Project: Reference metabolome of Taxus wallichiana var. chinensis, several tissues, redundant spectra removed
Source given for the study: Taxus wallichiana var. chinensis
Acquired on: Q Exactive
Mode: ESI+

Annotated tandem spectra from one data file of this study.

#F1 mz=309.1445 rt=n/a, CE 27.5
1. 137.0596; 135 "C8H9O2+"
2. 176.1063; 47 "C11H14NO+"
3. 200.1066; 45 "C13H14NO+"
4. 203.1183; 77 "C12H15N2O+"
5. 204.1016; 326 "C12H14NO2+"
6. 228.1021; 999 "C14H14NO2+ loss of CH7NO3"
7. 231.1122; 56 "C13H15N2O2+ loss of C2H6O3"
8. 242.1055; 64
9. 245.1288; 72 "C14H17N2O2+ loss of CH2O2 + H2O"
10. 246.1119; 134 "C14H16NO3+ loss of CH5NO2"
11. 256.0963; 285 "C15H14NO3+ loss of 2 H2O + NH3"
12. 273.1227; 166 "C15H17N2O3+ loss of 2 H2O"
13. 274.1071; 203 "C15H16NO4+ loss of H2O + NH3"
14. 291.1341; 971 "C15H19N2O4+ loss of H2O"
15. 309.1419; 248 "C15H21N2O5+ (precursor)"
Identity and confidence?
C15H21N2O5+; most likely C15H20N2O5 as [M+H]+. No structure assigned.

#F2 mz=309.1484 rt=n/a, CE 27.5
1. 105.0701; 43 "C8H9+"
2. 159.0805; 53 "C11H11O+"
3. 207.1169; 53 "C16H15+"
4. 223.1112; 66 "C16H15O+ loss of C4H6O2"
5. 225.0905; 44 "C15H13O2+ loss of C5H8O"
6. 235.1481; 46 "C18H19+ loss of C2H2O3"
7. 237.1270; 56 "C17H17O+ loss of C3H4O2"
8. 239.1429; 50 "C17H19O+ loss of C3H2O2"
9. 248.1188; 74
10. 249.1273; 44 "C18H17O+ loss of C2H4O2"
11. 251.1064; 39 "C17H15O2+ loss of C3H6O"
12. 253.1585; 46 "C18H21O+ loss of C2O2"
13. 263.1431; 106 "C19H19O+ loss of CH2O2"
14. 265.1220; 53 "C18H17O2+ loss of C2H4O"
15. 267.1386; 81 "C18H19O2+ loss of C2H2O"
16. 281.1534; 140 "C19H21O2+ loss of CO"
17. 291.1373; 121 "C20H19O2+ loss of H2O"
18. 309.1481; 999 "C20H21O3+ (precursor)"
What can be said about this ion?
Ion formula C20H21O3+; adduct and structure open.

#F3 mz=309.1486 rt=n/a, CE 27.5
1. 193.1016; 43 "C15H13+"
2. 197.0959; 35 "C14H13O+"
3. 205.1016; 35 "C16H13+"
4. 207.1170; 41 "C16H15+"
5. 209.0965; 44 "C15H13O+"
6. 220.1251; 52 "C17H16+•"
7. 223.1118; 47 "C16H15O+ loss of C4H6O2"
8. 235.1482; 49 "C18H19+ loss of C2H2O3"
9. 237.1276; 52 "C17H17O+ loss of C3H4O2"
10. 248.1189; 77 "C18H16O+•"
11. 249.1277; 50 "C18H17O+ loss of C2H4O2"
12. 263.1428; 143 "C19H19O+ loss of CH2O2"
13. 265.1222; 33 "C18H17O2+ loss of C2H4O"
14. 267.1377; 58 "C18H19O2+ loss of C2H2O"
15. 279.1381; 54 "C19H19O2+ loss of CH2O"
16. 281.1531; 97 "C19H21O2+ loss of CO"
17. 291.1380; 124 "C20H19O2+ loss of H2O"
18. 309.1485; 999 "C20H21O3+ (precursor)"
Best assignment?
Ion formula C20H21O3+; adduct and structure open.

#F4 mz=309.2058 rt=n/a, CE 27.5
1. 57.0345; 209 "C3H5O+"
2. 67.0551; 176 "C5H7+"
3. 79.0548; 112 "C6H7+"
4. 81.0703; 111 "C6H9+"
5. 85.0655; 302 "C5H9O+"
6. 91.0546; 94 "C7H7+"
7. 93.0703; 83 "C7H9+"
8. 95.0496; 372 "C6H7O+"
9. 107.0857; 101 "C8H11+"
10. 109.0651; 285 "C7H9O+"
11. 113.0600; 999 "C6H9O2+"
12. 131.0855; 105 "C10H11+"
13. 135.0804; 358 "C9H11O+"
14. 145.1011; 40 "C11H13+"
15. 217.1585; 48 "C15H21O+ loss of C3H8O3"
16. 273.1843; 176 "C18H25O2+ loss of 2 H2O"
17. 291.1952; 767 "C18H27O3+ loss of H2O"
Which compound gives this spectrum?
Ion formula C18H29O4+; adduct and structure open.

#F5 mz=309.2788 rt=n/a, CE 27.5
1. 55.0552; 440 "C4H7+"
2. 67.0551; 348 "C5H7+"
3. 69.0707; 550 "C5H9+"
4. 81.0706; 999 "C6H9+"
5. 83.0498; 183 "C5H7O+"
6. 83.0862; 319 "C6H11+"
7. 93.0704; 354 "C7H9+"
8. 95.0861; 958 "C7H11+"
9. 97.1016; 163 "C7H13+"
10. 105.0703; 252 "C8H9+"
11. 107.0859; 325 "C8H11+"
12. 109.1015; 476 "C8H13+"
13. 119.0858; 165 "C9H11+"
14. 121.1015; 242 "C9H13+"
15. 123.1169; 194 "C9H15+"
16. 135.1167; 152 "C10H15+"
17. 291.2671; 148
18. 309.2782; 579 "C20H37O2+ (precursor)"
Best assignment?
Ion formula C20H37O2+; adduct and structure open.

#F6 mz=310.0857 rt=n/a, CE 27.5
1. 94.0657; 46 "C6H8N+"
2. 116.0164; 41 "C4H6NOS+"
3. 122.0602; 48 "C7H8NO+"
4. 140.0706; 248 "C7H10NO2+"
5. 143.0274; 209 "C5H7N2OS+"
6. 150.0550; 999 "C8H8NO2+"
7. 171.0221; 248 "C6H7N2O2S+"
8. 310.0850; 560 "C13H16N3O4S+ (precursor)"
Which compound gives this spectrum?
C13H16N3O4S+; most likely C13H15N3O4S as [M+H]+. No structure assigned.

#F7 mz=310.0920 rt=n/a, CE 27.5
1. 117.0337; 68 "C8H5O+"
2. 145.0284; 573 "C9H5O2+"
3. 149.0596; 41 "C9H9O2+"
4. 177.0545; 999 "C10H9O3+"
What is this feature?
Ion formula C14H16NO7+; adduct and structure open.

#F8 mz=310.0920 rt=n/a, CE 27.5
1. 117.0336; 87 "C8H5O+"
2. 145.0284; 654 "C9H5O2+"
3. 177.0546; 999 "C10H9O3+"
What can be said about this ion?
Ion formula C14H16NO7+; adduct and structure open.

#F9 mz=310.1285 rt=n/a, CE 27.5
1. 86.0606; 44 "C4H8NO+"
2. 87.0447; 80 "C4H7O2+"
3. 91.0548; 425 "C7H7+"
4. 114.0552; 999 "C5H8NO2+"
5. 115.0392; 440 "C5H7O3+"
6. 119.0493; 91 "C8H7O+"
7. 120.0811; 50 "C8H10N+"
8. 146.0811; 225 "C6H12NO3+"
9. 196.0971; 83 "C10H14NO3+"
10. 278.1013; 88
11. 292.1163; 57
Which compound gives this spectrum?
C15H20NO6+; most likely C15H19NO6 as [M+H]+. No structure assigned.

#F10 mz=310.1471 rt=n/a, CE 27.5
1. 100.0220; 222 "C4H6NS+"
2. 105.0008; 87 "C3H5O2S+"
3. 145.0286; 85 "C9H5O2+"
4. 146.0271; 902 "C5H8NO2S+"
5. 177.0545; 130 "C10H9O3+"
6. 246.1314; 76 "C15H20NS+ loss of CH2O2 + H2O"
7. 264.1414; 37 "C15H22NOS+ loss of CH2O2"
8. 310.1469; 999 "C16H24NO3S+ (precursor)"
Annotation?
Best formula C16H23NO3S as [M+H]+; not identified further.

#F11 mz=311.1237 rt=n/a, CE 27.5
1. 69.0341; 48 "C4H5O+"
2. 85.0289; 51 "C4H5O2+"
3. 97.0288; 62 "C5H5O2+"
4. 137.0598; 123 "C8H9O2+"
5. 147.0441; 47 "C9H7O2+"
6. 161.0709; 999 "C9H9N2O+"
7. 175.0864; 42 "C10H11N2O+"
8. 177.0546; 84 "C10H9O3+"
9. 191.0839; 55
10. 201.1024; 166 "C12H13N2O+"
11. 229.0999; 67
12. 239.0815; 48 "C14H11N2O2+ loss of H8O4"
13. 245.0919; 198 "C13H13N2O3+ loss of CH6O3"
14. 257.0920; 277 "C14H13N2O3+ loss of 3 H2O"
15. 275.1023; 170 "C14H15N2O4+ loss of 2 H2O"
16. 293.1128; 274 "C14H17N2O5+ loss of H2O"
17. 311.1226; 114 "C14H19N2O6+ (precursor)"
What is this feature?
C14H19N2O6+; most likely C14H18N2O6 as [M+H]+. No structure assigned.

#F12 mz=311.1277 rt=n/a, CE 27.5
1. 133.0647; 73 "C9H9O+"
2. 137.0597; 742 "C8H9O2+"
3. 149.0599; 70 "C9H9O2+"
4. 159.0803; 116 "C11H11O+"
5. 161.0593; 115 "C10H9O2+"
6. 187.0753; 223 "C12H11O2+"
7. 191.0853; 283 "C15H11+"
8. 218.0731; 73
9. 219.0803; 497 "C16H11O+ loss of C3H8O3"
10. 236.0829; 113 "C16H12O2+•"
11. 247.0747; 228 "C17H11O2+ loss of C2H8O2"
12. 251.1063; 721 "C17H15O2+ loss of C2H4O2"
13. 264.0789; 94 "C17H12O3+•"
14. 279.1016; 561 "C18H15O3+ loss of CH4O"
15. 281.0808; 116 "C17H13O4+ loss of C2H6"
16. 293.0805; 65
17. 296.1045; 87 "C18H16O4+•"
18. 311.1277; 999 "C19H19O4+ (precursor)"
Best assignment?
Ion formula C19H19O4+; adduct and structure open.

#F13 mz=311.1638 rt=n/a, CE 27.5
1. 93.0702; 55 "C7H9+"
2. 105.0699; 74 "C8H9+"
3. 119.0856; 55 "C9H11+"
4. 133.1011; 71 "C10H13+"
5. 143.0851; 72 "C11H11+"
6. 145.1016; 88 "C11H13+"
7. 147.0801; 57 "C10H11O+"
8. 181.1010; 91 "C14H13+"
9. 195.1177; 91 "C15H15+"
10. 199.1113; 67 "C14H15O+"
11. 209.0960; 80 "C15H13O+"
12. 223.1109; 63
13. 223.1479; 62 "C17H19+ loss of C3H4O3"
14. 227.1065; 65 "C15H15O2+ loss of C5H8O"
15. 265.1580; 122 "C19H21O+ loss of CH2O2"
16. 283.1687; 99 "C19H23O2+ loss of CO"
17. 293.1534; 160 "C20H21O2+ loss of H2O"
18. 311.1636; 999 "C20H23O3+ (precursor)"
What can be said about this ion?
Ion formula C20H23O3+; adduct and structure open.

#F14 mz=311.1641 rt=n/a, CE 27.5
1. 119.0858; 52 "C9H11+"
2. 159.0805; 55 "C11H11O+"
3. 161.0958; 73 "C11H13O+"
4. 173.0960; 55 "C12H13O+"
5. 181.1007; 61 "C14H13+"
6. 195.1160; 85 "C15H15+"
7. 197.1329; 53 "C15H17+"
8. 211.1121; 58 "C15H15O+"
9. 223.1127; 100 "C16H15O+ loss of C4H8O2"
10. 223.1482; 58 "C17H19+ loss of C3H4O3"
11. 225.1271; 66 "C16H17O+ loss of C4H6O2"
12. 247.1478; 57 "C19H19+ loss of CH2O2 + H2O"
13. 251.1425; 72 "C18H19O+ loss of C2H4O2"
14. 265.1578; 130
15. 267.1373; 59 "C18H19O2+ loss of C2H4O"
16. 283.1689; 66 "C19H23O2+ loss of CO"
17. 293.1539; 142 "C20H21O2+ loss of H2O"
18. 311.1640; 999 "C20H23O3+ (precursor)"
Annotation?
Ion formula C20H23O3+; adduct and structure open.

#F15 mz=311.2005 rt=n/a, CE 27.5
1. 107.0860; 76 "C8H11+"
2. 119.0860; 70 "C9H11+"
3. 124.0758; 68
4. 145.1012; 78 "C11H13+"
5. 171.1171; 71 "C13H15+"
6. 173.0962; 97 "C12H13O+"
7. 183.1170; 72 "C14H15+"
8. 187.1116; 100 "C13H15O+"
9. 195.1167; 77 "C15H15+"
10. 197.0962; 79 "C14H13O+"
11. 209.1319; 73 "C16H17+"
12. 213.1283; 72 "C15H17O+ loss of C6H10O"
13. 223.1122; 63 "C16H15O+ loss of C5H12O"
14. 239.1431; 77 "C17H19O+ loss of C4H8O"
15. 253.1588; 132 "C18H21O+ loss of C3H6O"
16. 283.1697; 69 "C19H23O2+ loss of C2H4"
17. 293.1899; 130 "C21H25O+ loss of H2O"
18. 311.2007; 999 "C21H27O2+ (precursor)"
What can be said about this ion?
Ion formula C21H27O2+; adduct and structure open.

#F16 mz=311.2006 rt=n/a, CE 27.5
1. 93.0705; 43 "C7H9+"
2. 95.0859; 48 "C7H11+"
3. 107.0495; 83 "C7H7O+"
4. 145.1013; 46 "C11H13+"
5. 159.1175; 57 "C12H15+"
6. 171.1174; 39 "C13H15+"
7. 173.0962; 56 "C12H13O+"
8. 173.1325; 62 "C13H17+"
9. 183.1166; 54 "C14H15+"
10. 187.1117; 78 "C13H15O+"
11. 195.1169; 42 "C15H15+"
12. 205.0491; 62
13. 223.1481; 43 "C17H19+ loss of C4H8O2"
14. 237.1628; 45
15. 253.1586; 185 "C18H21O+ loss of C3H6O"
16. 265.1945; 53 "C20H25+ loss of CH2O2"
17. 293.1898; 119 "C21H25O+ loss of H2O"
18. 311.2003; 999 "C21H27O2+ (precursor)"
What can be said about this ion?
Ion formula C21H27O2+; adduct and structure open.

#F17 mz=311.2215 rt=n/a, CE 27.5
1. 55.0550; 312 "C4H7+"
2. 67.0549; 641 "C5H7+"
3. 69.0706; 466 "C5H9+"
4. 79.0547; 349 "C6H7+"
5. 81.0706; 756 "C6H9+"
6. 83.0861; 356 "C6H11+"
7. 91.0548; 306 "C7H7+"
8. 93.0705; 490 "C7H9+"
9. 95.0860; 521 "C7H11+"
10. 97.1015; 316 "C7H13+"
11. 105.0702; 293 "C8H9+"
12. 107.0860; 640 "C8H11+"
13. 109.1015; 548 "C8H13+"
14. 119.0857; 379 "C9H11+"
15. 121.1014; 422 "C9H13+"
16. 133.1010; 460 "C10H13+"
17. 275.2009; 999 "C18H27O2+ loss of 2 H2O"
18. 293.2111; 657 "C18H29O3+ loss of H2O"
Annotation?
Ion formula C18H31O4+; adduct and structure open.

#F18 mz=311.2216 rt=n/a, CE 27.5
1. 55.0552; 414 "C4H7+"
2. 67.0551; 259 "C5H7+"
3. 79.0547; 222 "C6H7+"
4. 81.0707; 244 "C6H9+"
5. 83.0862; 324 "C6H11+"
6. 93.0705; 266 "C7H9+"
7. 95.0497; 647 "C6H7O+"
8. 97.1015; 234 "C7H13+"
9. 107.0860; 375 "C8H11+"
10. 111.0446; 468 "C6H7O2+"
11. 121.1012; 233 "C9H13+"
12. 145.1013; 257 "C11H13+"
13. 149.0961; 447 "C10H13O+"
14. 163.1120; 382 "C11H15O+"
15. 223.1326; 503 "C13H19O3+ loss of C5H12O"
16. 275.2008; 560 "C18H27O2+ loss of 2 H2O"
17. 293.2104; 999 "C18H29O3+ loss of H2O"
18. 311.2210; 464 "C18H31O4+ (precursor)"
Best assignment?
Ion formula C18H31O4+; adduct and structure open.

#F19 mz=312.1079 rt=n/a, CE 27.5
1. 79.0550; 89 "C6H7+"
2. 107.0496; 999 "C7H7O+"
3. 117.0183; 86 "C4H5O4+"
4. 132.0809; 249 "C9H10N+"
5. 146.0447; 132 "C5H8NO4+"
6. 149.0598; 67 "C9H9O2+"
7. 164.0554; 274 "C5H10NO5+"
8. 252.0868; 45 "C12H14NO5+ loss of C2H4O2"
9. 266.1018; 87 "C13H16NO5+ loss of CH2O2"
10. 312.1074; 151 "C14H18NO7+ (precursor)"
What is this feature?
C14H18NO7+; most likely C14H17NO7 as [M+H]+. No structure assigned.

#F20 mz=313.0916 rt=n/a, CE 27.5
1. 85.0290; 108 "C4H5O2+"
2. 109.0290; 93 "C6H5O2+"
3. 151.0392; 173 "C8H7O3+"
4. 163.0388; 96 "C9H7O3+"
5. 169.0494; 180 "C8H9O4+"
6. 181.0495; 651 "C9H9O4+"
7. 189.0545; 143 "C11H9O3+"
8. 193.0496; 479 "C10H9O4+"
9. 205.0499; 208 "C11H9O4+"
10. 207.0651; 597 "C11H11O4+"
11. 229.0492; 170 "C13H9O4+ loss of CH8O4"
12. 235.0600; 999 "C12H11O5+ loss of C2H6O3"
13. 247.0599; 954 "C13H11O5+ loss of CH6O3"
14. 259.0599; 422 "C14H11O5+ loss of 3 H2O"
15. 265.0703; 135 "C13H13O6+ loss of CH4O2"
16. 277.0705; 303 "C14H13O6+ loss of 2 H2O"
17. 295.0809; 266 "C14H15O7+ loss of H2O"
18. 313.0913; 161 "C14H17O8+ (precursor)"
Which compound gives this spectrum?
Ion formula C14H17O8+; adduct and structure open.

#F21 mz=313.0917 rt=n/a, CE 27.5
1. 121.0286; 999 "C7H5O2+"
What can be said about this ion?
C14H17O8+; most likely C14H16O8 as [M+H]+. No structure assigned.
Chance of each structure for C14H16O8 [M+H]+: 0.36 O=C(OC1CC(O)(C(=O)O)CC(O)C1O)c1ccc(O)cc1 | 0.64 other

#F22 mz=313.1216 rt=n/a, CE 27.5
1. 72.0452; 50 "C3H6NO+"
2. 78.0379; 155 "C2H8NS+"
3. 102.0376; 252 "C4H8NS+"
4. 107.0496; 47 "C7H7O+"
5. 123.0442; 532 "C7H7O2+"
6. 131.0639; 170 "C5H11N2S+"
7. 132.0479; 108 "C5H10NOS+"
8. 137.0596; 53 "C8H9O2+"
9. 149.0744; 999 "C5H13N2OS+"
10. 151.0751; 59 "C9H11O2+"
11. 165.0547; 131 "C9H9O3+"
12. 313.1205; 54 "C14H21N2O4S+ (precursor)"
Identity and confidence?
C14H21N2O4S+; most likely C14H20N2O4S as [M+H]+. No structure assigned.

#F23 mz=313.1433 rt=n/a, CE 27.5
1. 59.0500; 23 "C3H7O+"
2. 181.1009; 48 "C14H13+"
3. 183.0805; 33 "C13H11O+"
4. 185.0963; 22 "C13H13O+"
5. 197.0966; 44 "C14H13O+"
6. 209.0960; 40 "C15H13O+"
7. 211.1117; 22 "C15H15O+"
8. 215.1067; 36 "C14H15O2+ loss of C5H6O2"
9. 225.0913; 38 "C15H13O2+ loss of C4H8O2"
10. 243.1015; 56 "C15H15O3+ loss of C4H6O"
11. 253.1220; 36 "C17H17O2+ loss of C2H4O2"
12. 255.1016; 82 "C16H15O3+ loss of C3H6O"
13. 267.1378; 67 "C18H19O2+ loss of CH2O2"
14. 271.0965; 44 "C16H15O4+ loss of C3H6"
15. 271.1336; 53 "C17H19O3+ loss of C2H2O"
16. 295.1329; 81 "C19H19O3+ loss of H2O"
17. 295.1687; 34
18. 313.1433; 999 "C19H21O4+ (precursor)"
What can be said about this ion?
Ion formula C19H21O4+; adduct and structure open.

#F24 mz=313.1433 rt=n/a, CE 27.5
1. 143.0855; 207 "C11H11+"
2. 155.0856; 133 "C12H11+"
3. 169.1010; 123 "C13H13+"
4. 179.0854; 130 "C14H11+"
5. 181.1012; 254 "C14H13+"
6. 196.0882; 137 "C14H12O+•"
7. 197.0963; 243 "C14H13O+"
8. 198.1042; 155 "C14H14O+•"
9. 199.1117; 772 "C14H15O+"
10. 207.1168; 150 "C16H15+"
11. 209.0955; 128 "C15H13O+"
12. 210.1037; 146 "C15H14O+•"
13. 211.1116; 999 "C15H15O+"
14. 223.1119; 162 "C16H15O+ loss of C3H6O3"
15. 225.1272; 496 "C16H17O+ loss of C3H4O3"
16. 227.1066; 611 "C15H15O2+ loss of C4H6O2"
17. 253.1222; 579 "C17H17O2+ loss of C2H4O2"
18. 313.1429; 228 "C19H21O4+ (precursor)"
Annotation?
Ion formula C19H21O4+; adduct and structure open.

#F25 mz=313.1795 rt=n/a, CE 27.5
1. 91.0545; 79 "C7H7+"
2. 93.0703; 68 "C7H9+"
3. 105.0703; 116 "C8H9+"
4. 107.0858; 73 "C8H11+"
5. 123.0804; 62 "C8H11O+"
6. 135.0803; 62 "C9H11O+"
7. 137.0958; 64 "C9H13O+"
8. 143.0858; 55 "C11H11+"
9. 147.0796; 55 "C10H11O+"
10. 149.0963; 94 "C10H13O+"
11. 161.0961; 53 "C11H13O+"
12. 173.0961; 59 "C12H13O+"
13. 175.1112; 57
14. 187.1117; 53 "C13H15O+"
15. 205.1223; 60 "C13H17O2+"
16. 267.1732; 66
17. 295.1683; 76
18. 313.1795; 999 "C20H25O3+ (precursor)"
Which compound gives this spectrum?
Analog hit: Exemestane | C=C1CC2C(CCC3(C)C(=O)CCC23)C2(C)C=CC(=O)C=C12 | [M+H]+ | delta +15.9949 | +O. 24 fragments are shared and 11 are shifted. Formula C20H24O3, [M+H]+. The scaffold is a hypothesis.

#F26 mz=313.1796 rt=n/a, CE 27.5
1. 69.0707; 167 "C5H9+"
2. 83.0497; 135 "C5H7O+"
3. 111.0808; 99 "C7H11O+"
4. 191.1068; 116 "C12H15O2+"
5. 195.0802; 174 "C14H11O+"
6. 203.1072; 96 "C13H15O2+"
7. 215.1062; 358 "C14H15O2+ loss of C6H10O"
8. 225.1276; 127 "C16H17O+ loss of C4H8O2"
9. 229.1225; 165 "C15H17O2+ loss of C5H8O"
10. 235.1121; 113 "C17H15O+ loss of C3H10O2"
11. 237.1277; 111 "C17H17O+ loss of C3H8O2"
12. 243.1383; 106 "C16H19O2+ loss of C4H6O"
13. 253.1223; 136 "C17H17O2+ loss of C3H8O"
14. 271.1333; 152 "C17H19O3+ loss of C3H6"
15. 271.1669; 231
16. 285.1843; 166 "C19H25O2+ loss of CO"
17. 295.1690; 182 "C20H23O2+ loss of H2O"
18. 313.1792; 999 "C20H25O3+ (precursor)"
What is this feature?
Ion formula C20H25O3+; adduct and structure open.

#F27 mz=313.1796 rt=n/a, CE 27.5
1. 81.0703; 71 "C6H9+"
2. 123.0806; 111 "C8H11O+"
3. 137.0596; 65 "C8H9O2+"
4. 207.1172; 83 "C16H15+"
5. 209.0968; 76 "C15H13O+"
6. 215.0708; 94 "C13H11O3+ loss of C7H14"
7. 215.1066; 999 "C14H15O2+ loss of C6H10O"
8. 225.1271; 62 "C16H17O+ loss of C4H8O2"
9. 229.1221; 88 "C15H17O2+ loss of C5H8O"
10. 235.1118; 161 "C17H15O+ loss of C3H10O2"
11. 252.1142; 76
12. 253.1225; 136 "C17H17O2+ loss of C3H8O"
13. 267.1732; 63
14. 269.1537; 110 "C18H21O2+ loss of C2H4O"
15. 271.1328; 135 "C17H19O3+ loss of C3H6"
16. 277.1575; 85
17. 295.1697; 306 "C20H23O2+ loss of H2O"
18. 313.1793; 901 "C20H25O3+ (precursor)"
Which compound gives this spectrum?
Ion formula C20H25O3+; adduct and structure open.

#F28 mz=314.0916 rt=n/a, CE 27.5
1. 97.0289; 486 "C5H5O2+"
2. 136.0618; 999 "C5H6N5+ protonated adenine"
3. 164.0565; 65 "C6H6N5O+"
4. 296.0820; 47
5. 314.0914; 250 "C11H16N5O4S+ (precursor)"
Identity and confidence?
Putatively 5'-Deoxy-5'-(methylsulfinyl)adenosine (C11H15N5O4S, [M+H]+): n1cnc(N)c2ncn(C3OC(CS(C)=O)C(O)C3O)c12

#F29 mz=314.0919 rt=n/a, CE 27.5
1. 97.0289; 462 "C5H5O2+"
2. 136.0619; 999 "C5H6N5+ protonated adenine"
3. 164.0564; 75 "C6H6N5O+"
4. 314.0916; 207 "C11H16N5O4S+ (precursor)"
Identity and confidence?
Putatively 5'-Deoxy-5'-(methylsulfinyl)adenosine (C11H15N5O4S, [M+H]+): CS(=O)CC1OC(n2cnc3c(N)ncnc32)C(O)C1O
